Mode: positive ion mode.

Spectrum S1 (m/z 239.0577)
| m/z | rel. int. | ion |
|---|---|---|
| 117.057 | 27 | C8H7N+• |
| 143.072 | 27 | C10H9N+• |
| 152.026 | 34 | C8H7ClN+ loss of C3H5NO2 |
| 154.023 | 6 |  |
| 158.084 | 16 | C10H10N2+• |
| 164.026 | 6 | C9H7ClN+ loss of C2H5NO2 |
| 166.042 | 7 | C9H9ClN+ loss of C2H3NO2 |
| 177.034 | 6 |  |
| 180.020 | 46 | C9H7ClNO+ loss of C2H5NO |
| 182.018 | 10 |  |
| 193.052 | 11 | C10H10ClN2+ loss of CH2O2 |
| 222.031 | 100 | C11H9ClNO2+ loss of NH3 |
| 223.034 | 10 |  |
| 224.029 | 20 |  |
Interpretation: C11H12ClN2O2+; most likely C11H11ClN2O2 as [M+H]+. No structure assigned. Retention 3.5 min.
Chance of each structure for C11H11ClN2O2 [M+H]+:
NC(Cc1c[nH]c2c(Cl)cccc12)C(=O)O: 0.15
NC(Cc1c[nH]c2cc(Cl)ccc12)C(=O)O: 0.10
5-chloro-dl-tryptophan, NC(Cc1c[nH]c2ccc(Cl)cc12)C(=O)O: 0.04
2-amino-3-(4-chloro-1H-indol-3-yl)propanoic acid, NC(Cc1c[nH]c2cccc(Cl)c12)C(=O)O: 0.03
not listed: 0.68

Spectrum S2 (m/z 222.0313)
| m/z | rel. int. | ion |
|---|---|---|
| 117.057 | 81 | C8H7N+• |
| 118.061 | 6 |  |
| 141.056 | 9 |  |
| 143.072 | 44 | C10H9N+• |
| 152.026 | 48 | C8H7ClN+ loss of C3H2O2 |
| 154.022 | 7 |  |
| 176.025 | 8 | C10H7ClN+ loss of CH2O2 |
| 177.033 | 15 | C10H8ClN+• |
| 178.041 | 14 | C10H9ClN+ loss of CO2 |
| 180.020 | 100 | C9H7ClNO+ loss of C2H2O |
| 181.024 | 8 |  |
| 182.018 | 15 |  |
| 204.021 | 7 | C11H7ClNO+ loss of H2O |
| 222.032 | 61 | precursor |
Interpretation: Ion formula C11H9ClNO2+; adduct and structure open. Possibly an in-source product of S1. Retention 3.5 min.

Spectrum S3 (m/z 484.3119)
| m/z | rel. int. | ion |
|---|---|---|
| 70.065 | 43 | C4H8N+ |
| 72.081 | 14 | C4H10N+ |
| 86.096 | 22 | C5H12N+ |
| 127.086 | 48 | C6H11N2O+ |
| 155.081 | 35 | C7H11N2O2+ |
| 169.134 | 6 | C9H17N2O+ |
| 185.164 | 15 | C10H21N2O+ |
| 213.160 | 6 | C11H21N2O2+ |
| 215.139 | 100 | C10H19N2O3+ |
| 216.142 | 9 |  |
| 272.160 | 69 | C12H22N3O4+ |
| 273.164 | 9 |  |
| 385.244 | 5 | C18H33N4O5+ loss of C5H9NO |
| 484.313 | 80 | precursor |
Interpretation: C23H42N5O6+; most likely C23H41N5O6 as [M+H]+. No structure assigned. Likely class: Polypeptides. Retention 4.2 min.
Chance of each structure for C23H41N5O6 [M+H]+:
CC(C)CC(NC(=O)C(N)C(C)C)C(=O)NCC(=O)N1CCCC1C(=O)NC(C(=O)O)C(C)C: 0.47
CCC(C)C(NC(=O)C(N)C(C)C)C(=O)NCC(=O)N1CCCC1C(=O)NC(C(=O)O)C(C)C (in silico): 0.04
CCC(C)C(N)C(=O)NC(C(=O)NCC(=O)N1CCCC1C(=O)NC(C(=O)O)C(C)C)C(C)C (in silico): 0.04
not listed: 0.45

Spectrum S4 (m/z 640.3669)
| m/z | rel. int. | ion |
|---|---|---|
| 70.065 | 21 | C4H8N+ |
| 86.096 | 9 | C5H12N+ |
| 87.056 | 5 | C3H7N2O+ |
| 183.149 | 44 | C10H19N2O+ |
| 184.108 | 7 |  |
| 195.076 | 7 | C9H11N2O3+ |
| 211.144 | 34 | C11H19N2O2+ |
| 212.103 | 43 | C9H14N3O3+ |
| 219.133 | 5 |  |
| 308.160 | 8 |  |
| 309.157 | 8 |  |
| 316.187 | 24 |  |
| 325.187 | 11 |  |
| 640.367 | 100 | precursor |
Interpretation: C29H50N7O9+; most likely C29H49N7O9 as [M+H]+. No structure assigned. Likely class: Polypeptides. Retention 4.3 min.

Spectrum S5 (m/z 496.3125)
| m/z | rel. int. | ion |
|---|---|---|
| 70.065 | 90 | C4H8N+ |
| 86.096 | 24 | C5H12N+ |
| 116.070 | 7 | C5H10NO2+ |
| 120.080 | 7 | C8H10N+ |
| 183.149 | 81 | C10H19N2O+ |
| 184.151 | 9 |  |
| 189.123 | 8 | C8H17N2O3+ |
| 211.143 | 41 | C11H19N2O2+ |
| 229.154 | 29 | C11H21N2O3+ |
| 286.175 | 100 | C13H24N3O4+ |
| 287.179 | 11 |  |
| 351.203 | 9 |  |
| 439.292 | 17 | C22H39N4O5+ loss of C2H3NO |
| 496.312 | 64 | precursor |
Interpretation: C24H42N5O6+; most likely C24H41N5O6 as [M+H]+. No structure assigned. Retention 4.5 min.

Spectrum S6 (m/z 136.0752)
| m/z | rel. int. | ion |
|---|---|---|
| 91.054 | 80 | C7H7+ loss of CH3NO |
| 92.057 | 5 |  |
| 94.065 | 12 | C6H8N+ loss of C2H2O |
| 117.057 | 22 | C8H7N+• |
| 118.065 | 100 | C8H8N+ loss of H2O |
| 119.068 | 8 |  |
| 136.075 | 69 | precursor |
Interpretation: Ion formula C8H10NO+; adduct and structure open. Likely class: Organooxygen compounds. Retention 4.8 min.

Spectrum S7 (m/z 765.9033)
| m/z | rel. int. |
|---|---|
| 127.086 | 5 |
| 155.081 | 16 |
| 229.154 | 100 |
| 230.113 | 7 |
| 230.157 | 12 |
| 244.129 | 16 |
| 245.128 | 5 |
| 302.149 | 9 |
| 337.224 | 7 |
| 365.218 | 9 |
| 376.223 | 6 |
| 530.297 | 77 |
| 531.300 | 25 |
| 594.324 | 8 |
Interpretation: Not annotated. Retention 5.2 min.

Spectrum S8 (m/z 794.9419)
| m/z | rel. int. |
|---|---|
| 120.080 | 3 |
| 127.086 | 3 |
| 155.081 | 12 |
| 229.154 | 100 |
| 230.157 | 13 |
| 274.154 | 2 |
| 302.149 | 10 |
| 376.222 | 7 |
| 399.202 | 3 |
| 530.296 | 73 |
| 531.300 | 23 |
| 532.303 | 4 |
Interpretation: Unassigned. Retention 5.4 min.

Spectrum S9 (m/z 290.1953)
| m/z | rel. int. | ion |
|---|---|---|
| 69.070 | 6 | C5H9+ |
| 74.060 | 46 | C3H8NO+ |
| 97.064 | 6 | C6H9O+ |
| 102.054 | 76 | C4H8NO2+ |
| 103.057 | 7 |  |
| 107.085 | 6 | C8H11+ |
| 120.065 | 100 | C4H10NO3+ |
| 135.117 | 8 | C10H15+ |
| 153.127 | 8 | C10H17O+ |
| 254.174 | 22 | C14H24NO3+ loss of 2 H2O |
| 261.097 | 7 |  |
| 272.185 | 44 | C14H26NO4+ loss of H2O |
| 273.189 | 9 |  |
| 290.195 | 22 | precursor |
Interpretation: C14H28NO5+; most likely C14H27NO5 as [M+H]+. No structure assigned. Retention 6.7 min.
Chance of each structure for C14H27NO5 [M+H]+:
3-hydroxydecanoyl homoserine, CCCCCCCC(O)CC(=O)NC(CCO)C(=O)O (in silico): 0.12
not listed: 0.88

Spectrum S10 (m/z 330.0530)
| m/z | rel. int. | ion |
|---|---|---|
| 111.985 | 15 | C4H2NOS+ |
| 116.049 | 3 |  |
| 116.070 | 3 |  |
| 141.011 | 18 | C5H5N2OS+ |
| 144.044 | 100 | C9H6NO+ |
| 145.047 | 8 |  |
| 158.092 | 2 |  |
| 169.005 | 3 |  |
| 175.119 | 2 |  |
| 187.017 | 7 |  |
| 255.022 | 5 | C13H7N2O2S+ loss of C2H5NO2 |
| 273.033 | 6 | C13H9N2O3S+ loss of C2H3NO |
| 284.048 | 9 | C14H10N3O2S+ loss of CH2O2 |
| 330.053 | 22 | precursor |
Interpretation: Ion formula C15H12N3O4S+; adduct and structure open. Retention 7.3 min.

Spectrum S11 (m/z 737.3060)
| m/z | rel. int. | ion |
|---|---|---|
| 70.065 | 15 | C4H8N+ |
| 120.080 | 7 | C8H10N+ |
| 127.086 | 12 | C6H11N2O+ |
| 155.081 | 33 | C7H11N2O2+ |
| 156.084 | 2 |  |
| 183.149 | 3 |  |
| 217.133 | 3 |  |
| 229.154 | 100 | C11H21N2O3+ |
| 230.157 | 12 |  |
| 245.115 | 5 | C15H17O3+ |
| 284.138 | 5 | C16H18N3O2+ |
| 302.149 | 5 | C16H20N3O3+ |
| 530.296 | 61 |  |
| 531.300 | 17 |  |
Interpretation: The ion is best explained as C27H53N4O17S+. Retention 7.5 min.

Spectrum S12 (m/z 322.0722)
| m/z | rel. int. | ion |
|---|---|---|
| 116.050 | 2 |  |
| 143.060 | 100 | C9H7N2+ |
| 144.063 | 8 |  |
| 161.070 | 34 | C9H9N2O+ |
| 162.074 | 4 |  |
| 171.055 | 7 | C10H7N2O+ |
| 178.005 | 5 | C9H5ClNO+ |
| 189.065 | 3 |  |
| 322.074 | 56 | precursor |
Interpretation: C18H13ClN3O+; most likely C18H12ClN3O as [M+H]+. No structure assigned. Retention 8.8 min.

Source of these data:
Organism: Burkholderia
Acquired on: impact
Time: 48 h
Medium: LB
Extract: solid-phase extraction
Project: Burkholderia trimethoprim LB
Tags: Burkholderia, Trimethoprim
